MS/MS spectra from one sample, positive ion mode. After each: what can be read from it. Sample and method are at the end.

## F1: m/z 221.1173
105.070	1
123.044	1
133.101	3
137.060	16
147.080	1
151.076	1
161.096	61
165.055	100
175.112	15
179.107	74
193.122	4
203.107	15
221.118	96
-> The ion is C13H17O3+. (p = 1.00). Elutes at 10.3 min.
Annotated peaks: m/z 137.060 C8H9O2+ (loss of C5H8O); m/z 161.096 C11H13O+ (loss of C2H4O2); m/z 165.055 C9H9O3+ (loss of C4H8); m/z 175.112 C12H15O+ (loss of CH2O2); m/z 179.107 C11H15O2+ (loss of C2H2O); m/z 193.122 C12H17O2+ (loss of CO); m/z 203.107 C13H15O2+ (loss of H2O); m/z 221.118 precursor

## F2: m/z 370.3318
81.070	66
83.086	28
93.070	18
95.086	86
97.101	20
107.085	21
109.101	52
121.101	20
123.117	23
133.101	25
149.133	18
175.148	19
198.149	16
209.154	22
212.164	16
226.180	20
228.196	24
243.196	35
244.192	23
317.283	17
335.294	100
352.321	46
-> Ion C22H44NO3+, likely [M+H]+ of C22H43NO3; structure open. (p = 0.77). Elutes at 10.3 min.
Annotated peaks: m/z 81.070 C6H9+; m/z 83.086 C6H11+; m/z 93.070 C7H9+; m/z 95.086 C7H11+; m/z 97.101 C7H13+; m/z 107.085 C8H11+; m/z 109.101 C8H13+; m/z 121.101 C9H13+; m/z 123.117 C9H15+; m/z 133.101 C10H13+; m/z 149.133 C11H17+; m/z 175.148 C13H19+; m/z 198.149 C11H20NO2+; m/z 212.164 C12H22NO2+; m/z 226.180 C13H24NO2+; m/z 228.196 C13H26NO2+; m/z 243.196 C14H27O3+; m/z 244.192 C13H26NO3+; m/z 335.294 C22H39O2+ (loss of H2O + NH3); m/z 352.321 C22H42NO2+ (loss of H2O)

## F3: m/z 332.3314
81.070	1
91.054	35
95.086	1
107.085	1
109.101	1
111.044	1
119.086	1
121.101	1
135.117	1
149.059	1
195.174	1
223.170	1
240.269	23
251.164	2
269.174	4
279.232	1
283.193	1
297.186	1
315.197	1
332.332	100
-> Benzyl-dimethyl-tetradecylammonium, CCCCCCCCCCCCCC[N+](C)(C)Cc1ccccc1 or a close isomer (C23H42N, [M]+). Class: Benzene and substituted derivatives. (p = 0.92). Elutes at 10.2 min.
Annotated peaks: m/z 91.054 C7H7+; m/z 240.269 C16H34N+ (loss of C7H8); m/z 332.332 precursor
Chance of each structure for C23H42N [M]+: Benzyl-dimethyl-tetradecylammonium, CCCCCCCCCCCCCC[N+](C)(C)Cc1ccccc1 (0.92); none of these (0.08)

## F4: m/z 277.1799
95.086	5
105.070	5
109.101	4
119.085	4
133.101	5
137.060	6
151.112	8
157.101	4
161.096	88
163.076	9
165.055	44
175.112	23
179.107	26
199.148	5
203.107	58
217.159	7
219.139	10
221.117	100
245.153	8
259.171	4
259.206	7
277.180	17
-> The ion is C17H25O3+. (p = 1.00). Elutes at 10.3 min.
Annotated peaks: m/z 95.086 C7H11+; m/z 105.070 C8H9+; m/z 109.101 C8H13+; m/z 119.085 C9H11+; m/z 133.101 C10H13+; m/z 137.060 C8H9O2+; m/z 151.112 C10H15O+; m/z 157.101 C12H13+; m/z 161.096 C11H13O+; m/z 163.076 C10H11O2+; m/z 165.055 C9H9O3+; m/z 175.112 C12H15O+; m/z 179.107 C11H15O2+ (loss of C6H10O); m/z 199.148 C15H19+ (loss of C2H6O3); m/z 203.107 C13H15O2+ (loss of C4H10O); m/z 217.159 C15H21O+ (loss of C2H4O2); m/z 219.139 C14H19O2+ (loss of C3H6O); m/z 221.117 C13H17O3+ (loss of C4H8); m/z 245.153 C16H21O2+ (loss of CH4O); m/z 277.180 precursor

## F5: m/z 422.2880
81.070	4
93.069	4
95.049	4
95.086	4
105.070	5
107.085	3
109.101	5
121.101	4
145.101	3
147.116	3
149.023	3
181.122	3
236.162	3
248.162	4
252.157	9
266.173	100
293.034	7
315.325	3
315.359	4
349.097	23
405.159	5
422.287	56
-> The ion is C22H41NNaO5+. This ion alone may not settle the call. (p = 0.95). Elutes at 10.3 min.
Annotated peaks: m/z 81.070 C6H9+; m/z 105.070 C8H9+; m/z 109.101 C8H13+; m/z 248.162 C13H23NNaO2+; m/z 252.157 C12H23NNaO3+; m/z 266.173 C13H25NNaO3+; m/z 422.287 precursor

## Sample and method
Source given for the study: Ocean Environmental Samples
Acquired on: Q Exactive
Study design: Environmental ocean samples from a plumes and blooms study were profiled by untargeted LC-MS on a Q Exactive. Domoic acid and related standards are included as reference compounds.
Sample metadata: method: Q Exactive LC-MS
Title: 220420 PlumesBlooms EnvMetabOrbi
